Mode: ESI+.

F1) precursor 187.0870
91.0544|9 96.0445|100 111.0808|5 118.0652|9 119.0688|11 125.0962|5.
Ion formula probably C11H11N2O+. Retention time: 3.2 min.
Peaks:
91.0544 = C7H7+ (loss of C4H4N2O)
96.0445 = C5H6NO+ (loss of C6H5N)
118.0652 = C8H8N+ (loss of C3H3NO)
Structure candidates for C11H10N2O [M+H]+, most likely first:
Amphenidone, Nc1cccc(-n2ccccc2=O)c1 0.21
something else 0.79

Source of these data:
Sample origin: Homo sapiens
Mass spectrometer: Q Exactive
Study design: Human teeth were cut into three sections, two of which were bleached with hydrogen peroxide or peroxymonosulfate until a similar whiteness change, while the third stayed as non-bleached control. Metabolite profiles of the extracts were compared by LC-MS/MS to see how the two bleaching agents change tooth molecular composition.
Material: tooth crown (enamel and dentin)
Method: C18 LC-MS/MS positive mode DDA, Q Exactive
Treatment: hydrogen peroxide bleaching
Study: phase 3 300 human teeth samples
MassIVE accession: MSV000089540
